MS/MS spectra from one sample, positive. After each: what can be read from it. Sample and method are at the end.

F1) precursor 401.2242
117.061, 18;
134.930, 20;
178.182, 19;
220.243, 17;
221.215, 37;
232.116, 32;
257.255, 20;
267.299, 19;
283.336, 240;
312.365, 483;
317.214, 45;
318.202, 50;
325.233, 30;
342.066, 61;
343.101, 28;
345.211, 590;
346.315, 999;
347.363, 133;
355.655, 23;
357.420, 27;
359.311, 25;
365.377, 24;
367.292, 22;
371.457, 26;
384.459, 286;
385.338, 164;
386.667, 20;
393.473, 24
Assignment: No annotation. Retention 30.5 min.

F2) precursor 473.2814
263.046, 14;
305.094, 93 C16H18O4P+;
307.109, 12;
319.109, 35;
361.156, 571 C20H26O4P+;
363.172, 35;
375.172, 27;
417.219, 999 C24H34O4P+;
473.281, 101 precursor
Assignment: Likely formula C28H41O4P ([M+H]+, ion C28H42O4P+). Likely class: Organic phosphoric acids and derivatives. Retention 29.4 min.
Possible structures for C28H41O4P [M+H]+ (probability): CC(C)(C)c1cc2c(c(C(C)(C)C)c1)OP(=O)(O)Oc1c-2cc(C(C)(C)C)cc1C(C)(C)C (0.31); CCCc1cc2c(c(C(C)(C)C)c1)OP(=O)(O)Oc1c(cc(CCC)cc1C(C)(C)C)CC2 (0.03); something else (0.66)

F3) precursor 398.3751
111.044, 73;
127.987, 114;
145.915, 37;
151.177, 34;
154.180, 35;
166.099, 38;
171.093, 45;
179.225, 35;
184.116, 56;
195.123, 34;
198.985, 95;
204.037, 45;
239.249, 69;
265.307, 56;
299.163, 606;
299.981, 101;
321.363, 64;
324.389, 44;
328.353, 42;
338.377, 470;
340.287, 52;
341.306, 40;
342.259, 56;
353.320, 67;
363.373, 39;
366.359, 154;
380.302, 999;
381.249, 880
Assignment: Unknown. Retention 38.7 min.

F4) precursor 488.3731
107.085, 57 C8H11+;
123.081, 44 C8H11O+;
135.080, 137 C9H11O+;
137.019, 142;
137.096, 56 C9H13O+;
139.075, 42 C8H11O2+;
149.096, 205 C10H13O+;
149.132, 111 C11H17+;
151.112, 46 C10H15O+;
153.091, 42 C9H13O2+;
163.076, 73 C10H11O2+;
163.111, 49 C11H15O+;
163.148, 80 C12H19+;
167.070, 50 C9H11O3+;
177.091, 82 C11H13O2+;
181.086, 55 C10H13O3+;
187.148, 103 C14H19+;
191.143, 170 C13H19O+;
195.102, 82 C11H15O3+;
195.138, 68 C12H19O2+;
205.159, 485 C14H21O+;
209.155, 47;
215.143, 91 C15H19O+;
233.153, 999 C15H21O2+;
251.164, 884 C15H23O3+;
329.242, 443;
403.280, 150;
453.335, 54 C30H45O3+
Assignment: Likely formula C30H46O4 ([M+NH4]+, ion C30H50NO4+). Retention 31.2 min.

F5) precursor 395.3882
95.085, 454 C7H11+;
97.101, 555 C7H13+;
107.085, 38;
109.101, 999 C8H13+;
111.117, 621 C8H15+;
121.101, 65 C9H13+;
123.117, 760 C9H15+;
125.132, 262 C9H17+;
127.112, 154 C8H15O+;
135.117, 70 C10H15+;
137.133, 480 C10H17+;
139.148, 56 C10H19+;
149.133, 236 C11H17+;
151.148, 616 C11H19+;
163.148, 78 C12H19+;
165.164, 252 C12H21+;
167.143, 41 C11H19O+;
177.164, 80 C13H21+;
179.180, 119 C13H23+;
191.180, 275 C14H23+;
193.195, 122 C14H25+;
205.195, 39;
207.211, 37;
219.212, 28;
233.227, 110;
235.242, 49 C17H31+;
359.368, 28;
395.384, 110 precursor
Assignment: Likely formula C26H50O2 ([M+H]+, ion C26H51O2+). Retention 30.0 min.

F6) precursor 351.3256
95.085, 650 C7H11+;
97.101, 314 C7H13+;
109.101, 798 C8H13+;
111.117, 311 C8H15+;
113.060, 252 C6H9O2+;
123.117, 903 C9H15+;
135.117, 124 C10H15+;
137.096, 196 C9H13O+;
137.132, 999 C10H17+;
141.091, 166 C8H13O2+;
151.148, 492 C11H19+;
165.127, 224 C11H17O+;
165.164, 335 C12H21+;
179.143, 210 C12H19O+;
179.179, 260 C13H23+;
183.138, 593 C11H19O2+;
189.164, 155 C14H21+;
193.158, 159 C13H21O+;
193.195, 175 C14H25+;
197.154, 136 C12H21O2+;
207.174, 184 C14H23O+;
221.190, 150 C15H25O+;
225.186, 138;
235.206, 146 C16H27O+;
249.220, 168 C17H29O+;
315.305, 213 C23H39+;
333.315, 512 C23H41O+;
351.325, 577 precursor
Assignment: The ion is C23H43O2+. Retention 35.5 min.

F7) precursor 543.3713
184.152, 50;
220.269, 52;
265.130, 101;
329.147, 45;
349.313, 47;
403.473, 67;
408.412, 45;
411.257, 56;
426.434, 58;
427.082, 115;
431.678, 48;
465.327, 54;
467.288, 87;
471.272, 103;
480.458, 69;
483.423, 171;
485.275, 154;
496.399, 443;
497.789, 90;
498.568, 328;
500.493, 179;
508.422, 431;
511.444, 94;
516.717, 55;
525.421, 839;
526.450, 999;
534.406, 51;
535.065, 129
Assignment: Unassigned. Retention 37.1 min.

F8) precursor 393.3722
95.085, 293 C7H11+;
97.101, 215 C7H13+;
109.101, 364 C8H13+;
111.117, 225 C8H15+;
113.060, 152 C6H9O2+;
123.117, 400 C9H15+;
137.132, 518 C10H17+;
141.091, 199 C8H13O2+;
151.148, 206 C11H19+;
155.107, 102 C9H15O2+;
163.148, 93 C12H19+;
165.128, 130 C11H17O+;
165.164, 183 C12H21+;
179.180, 163 C13H23+;
183.138, 742 C11H19O2+;
193.159, 118 C13H21O+;
197.154, 149 C12H21O2+;
207.174, 159 C14H23O+;
211.168, 112 C13H23O2+;
221.189, 101 C15H25O+;
225.186, 129 C14H25O2+;
235.206, 104 C16H27O+;
239.201, 102 C15H27O2+;
249.221, 119 C17H29O+;
267.232, 111 C17H31O2+;
357.352, 112 C26H45+;
375.362, 474 C26H47O+;
393.373, 999 precursor
Assignment: Best ion formula, uncertain: C26H49O2+. Retention 45.1 min.

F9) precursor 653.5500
91.054, 236 C7H7+;
93.070, 178 C7H9+;
95.085, 395 C7H11+;
97.101, 137 C7H13+;
105.070, 197 C8H9+;
107.085, 136 C8H11+;
109.101, 277 C8H13+;
111.117, 71 C8H15+;
117.070, 155 C9H9+;
119.085, 226 C9H11+;
121.101, 173 C9H13+;
123.117, 103 C9H15+;
131.085, 216 C10H11+;
133.101, 148 C10H13+;
135.117, 125 C10H15+;
143.085, 58 C11H11+;
145.101, 141 C11H13+;
147.117, 85 C11H15+;
149.133, 57 C11H17+;
157.101, 65 C12H13+;
159.117, 101 C12H15+;
161.132, 68 C12H17+;
171.116, 51 C13H15+;
173.132, 58 C13H17+;
201.165, 68 C15H21+;
203.179, 51 C15H23+;
267.268, 56 C18H35O+;
653.549, 999 precursor
Assignment: The ion is C43H73O4+. Likely class: Glycerolipids. Retention 49.4 min.

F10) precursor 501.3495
123.117, 24;
333.161, 76 C19H26O3P+;
356.389, 15;
370.404, 11;
389.224, 999 C23H34O3P+;
445.286, 411 C27H42O3P+;
482.494, 14;
501.347, 52 precursor
Assignment: Likely formula C31H49O3P ([M+H]+, ion C31H50O3P+). Likely class: Benzene and substituted derivatives. Retention 45.3 min.

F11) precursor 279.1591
96.997, 61;
129.921, 55;
149.023, 999 C8H5O3+;
157.824, 73;
164.874, 74;
194.193, 60;
261.000, 65
Assignment: Likely formula C16H22O4 ([M+H]+, ion C16H23O4+). Likely class: Benzene and substituted derivatives. Retention 45.1 min.
Possible structures for C16H22O4 [M+H]+ (probability): Diisobutyl phthalate, CC(C)COC(=O)c1ccccc1C(=O)OCC(C)C (0.30); Octyl hydrogen phthalate, CCCCCCCCOC(=O)c1ccccc1C(=O)O (0.07); Dibutyl phthalate, CCCCOC(=O)c1ccccc1C(=O)OCCCC (0.07); MEHP, CCCCC(CC)COC(=O)c1ccccc1C(=O)O (0.05); 2-Methyl butyl propyl phthalate, CCCOC(=O)c1ccccc1C(=O)OCC(C)CC (0.03); something else (0.48)

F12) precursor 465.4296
95.085, 213 C7H11+;
97.101, 197 C7H13+;
109.101, 505 C8H13+;
111.080, 73 C7H11O+;
111.117, 180 C8H15+;
121.101, 84 C9H13+;
123.117, 370 C9H15+;
125.133, 90 C9H17+;
127.112, 42 C8H15O+;
128.953, 45;
135.116, 49 C10H15+;
137.097, 70 C9H13O+;
137.132, 192 C10H17+;
139.112, 123 C9H15O+;
149.132, 112 C11H17+;
151.148, 321 C11H19+;
163.148, 156 C12H19+;
165.164, 89 C12H21+;
167.143, 67 C11H19O+;
177.164, 54 C13H21+;
179.142, 37;
179.180, 48 C13H23+;
191.180, 112 C14H23+;
193.195, 68 C14H25+;
205.195, 58 C15H25+;
277.253, 40;
429.410, 145 C30H53O+;
447.420, 999 C30H55O2+
Assignment: The ion is C30H57O3+. Retention 31.8 min.

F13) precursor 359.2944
94.867, 34;
95.085, 999 C7H11+;
97.101, 225 C7H13+;
99.080, 46 C6H11O+;
101.955, 28;
103.054, 42 C8H7+;
105.070, 339 C8H9+;
109.101, 589 C8H13+;
111.116, 73 C8H15+;
121.065, 186 C8H9O+;
123.117, 262 C9H15+;
128.954, 98;
136.055, 39;
137.132, 114 C10H17+;
149.060, 180 C9H9O2+;
152.829, 31;
177.092, 44;
213.941, 35;
218.044, 38;
231.263, 38;
239.236, 43 C16H31O+;
272.765, 32;
303.232, 48 C20H31O2+;
359.292, 281 precursor
Assignment: The ion is C24H39O2+. Retention 35.6 min.
Possible structures (probability): 1-Phenyloctadecane-1,3-dione, CCCCCCCCCCCCCCCC(=O)CC(=O)c1ccccc1 as [M+H]+ (0.06); [(2R)-2-hydroxy-2-phenylethyl] hexadecanoate, CCCCCCCCCCCCCCCC(=O)OCC(O)c1ccccc1 as [M+H-H2O]+ (0.04); (4-ethenylphenyl) hexadecanoate, C=Cc1ccc(OC(=O)CCCCCCCCCCCCCCC)cc1 as [M+H]+ (0.03); [(Z)-2-phenylethenyl] hexadecanoate, CCCCCCCCCCCCCCCC(=O)OC=Cc1ccccc1 as [M+H]+ (in silico) (0.03); something else (0.84)

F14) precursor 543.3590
281.130, 20;
375.171, 74 C21H28O4P+;
431.234, 999 C25H36O4P+;
458.294, 11;
469.287, 15;
487.297, 805 C29H44O4P+;
543.359, 212 precursor
Assignment: Likely formula C33H51O4P ([M+H]+, ion C33H52O4P+). Retention 39.0 min.

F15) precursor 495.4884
95.085, 10;
163.149, 13;
180.175, 18;
198.185, 21;
208.170, 69 C13H22NO+;
210.185, 47 C13H24NO+;
239.212, 22;
268.300, 29;
270.315, 40;
308.331, 21;
323.350, 41;
341.360, 20;
383.140, 14;
434.472, 51 C30H60N+;
439.203, 19;
448.453, 21;
460.451, 19;
477.340, 14;
477.478, 999 C31H61N2O+;
478.461, 320 C31H60NO2+;
495.489, 648 precursor
Assignment: Likely formula C31H62N2O2 ([M+H]+, ion C31H63N2O2+). Retention 35.7 min.

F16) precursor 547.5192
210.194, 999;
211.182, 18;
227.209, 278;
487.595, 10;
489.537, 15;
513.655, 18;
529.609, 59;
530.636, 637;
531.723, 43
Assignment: Unknown. Retention 41.9 min.

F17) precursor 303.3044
93.070, 78 C7H9+;
95.085, 140 C7H11+;
97.101, 34 C7H13+;
107.085, 116 C8H11+;
109.101, 112 C8H13+;
111.117, 20 C8H15+;
121.101, 240 C9H13+;
123.117, 62 C9H15+;
135.117, 345 C10H15+;
137.133, 36 C10H17+;
149.132, 265 C11H17+;
151.148, 21 C11H19+;
163.148, 156 C12H19+;
165.164, 14;
177.164, 99 C13H21+;
179.180, 12;
191.180, 72 C14H23+;
193.195, 10;
205.195, 51 C15H25+;
207.211, 17 C15H27+;
219.211, 50 C16H27+;
221.227, 28 C16H29+;
233.227, 51 C17H29+;
235.242, 10;
247.242, 60 C18H31+;
261.258, 28 C19H33+;
275.273, 7;
303.305, 999 precursor
Assignment: The ion is C22H39+. Retention 38.6 min.

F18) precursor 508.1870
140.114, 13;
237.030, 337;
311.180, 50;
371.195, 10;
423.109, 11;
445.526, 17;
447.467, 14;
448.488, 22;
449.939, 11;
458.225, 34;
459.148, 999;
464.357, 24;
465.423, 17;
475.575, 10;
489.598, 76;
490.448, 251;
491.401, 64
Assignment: Not annotated. Retention 38.9 min.

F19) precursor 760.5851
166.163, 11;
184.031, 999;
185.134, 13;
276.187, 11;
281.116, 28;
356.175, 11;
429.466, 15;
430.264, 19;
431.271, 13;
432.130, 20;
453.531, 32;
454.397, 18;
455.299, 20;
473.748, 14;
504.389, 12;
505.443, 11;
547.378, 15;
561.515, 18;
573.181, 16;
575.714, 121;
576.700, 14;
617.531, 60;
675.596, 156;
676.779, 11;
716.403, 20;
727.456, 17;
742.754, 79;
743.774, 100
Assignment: The ion is C42H83NO8P+. Likely class: Glycerophospholipids. Retention 33.2 min.

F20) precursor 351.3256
95.085, 512 C7H11+;
97.101, 331 C7H13+;
109.101, 638 C8H13+;
111.117, 278 C8H15+;
113.060, 452 C6H9O2+;
123.080, 124 C8H11O+;
123.117, 729 C9H15+;
137.096, 157 C9H13O+;
137.133, 941 C10H17+;
141.091, 306 C8H13O2+;
151.112, 166 C10H15O+;
151.148, 379 C11H19+;
165.128, 289 C11H17O+;
165.164, 269 C12H21+;
179.143, 219 C12H19O+;
179.179, 302 C13H23+;
183.138, 999 C11H19O2+;
193.159, 172 C13H21O+;
197.154, 190 C12H21O2+;
207.174, 271 C14H23O+;
211.169, 124 C13H23O2+;
221.190, 199 C15H25O+;
221.227, 142 C16H29+;
225.185, 172 C14H25O2+;
249.222, 232 C17H29O+;
315.305, 139 C23H39+;
333.315, 603 C23H41O+;
351.324, 617 precursor
Assignment: The ion is C23H43O2+. Retention 34.5 min.

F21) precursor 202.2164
116.096, 75;
128.122, 35;
142.135, 999;
184.205, 486 C12H26N+;
187.186, 74
Assignment: The ion is C12H28NO+. Retention 43.3 min.
Possible structures for C12H27NO [M+H]+ (probability): 12-aminododecan-1-ol, NCCCCCCCCCCCCO (0.14); 1-aminododecan-2-ol, CCCCCCCCCCC(O)CN (0.05); something else (0.81)

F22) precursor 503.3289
151.111, 59 C10H15O+;
193.013, 21;
197.073, 37;
241.098, 36;
284.037, 23;
291.114, 276 C16H20O3P+;
306.735, 21;
308.775, 21;
316.709, 23;
329.166, 71;
335.140, 45 C18H24O4P+;
347.177, 999 C20H28O3P+;
385.229, 111;
391.203, 912 C22H32O4P+;
397.339, 22;
403.239, 270 C24H36O3P+;
441.292, 214;
447.265, 440 C26H40O4P+;
503.324, 101 precursor
Assignment: Likely formula C30H47O4P ([M+H]+, ion C30H48O4P+). Likely class: Benzene and substituted derivatives. Retention 33.8 min.
Possible structures for C30H47O4P [M+H]+ (probability): bis(2,4-ditert-butylphenyl) 2-hydroxyethyl phosphite, CC(C)(C)c1ccc(OP(OCCO)Oc2ccc(C(C)(C)C)cc2C(C)(C)C)c(C(C)(C)C)c1 (0.24); something else (0.76)

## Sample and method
Source: Homo sapiens
MS platform: LTQ Orbitrap Velos
Time: 0 h
Method: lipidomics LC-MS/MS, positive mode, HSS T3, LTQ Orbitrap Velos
Treatment: icMERS-CoV infection
Material: primary lung fibroblasts
Study: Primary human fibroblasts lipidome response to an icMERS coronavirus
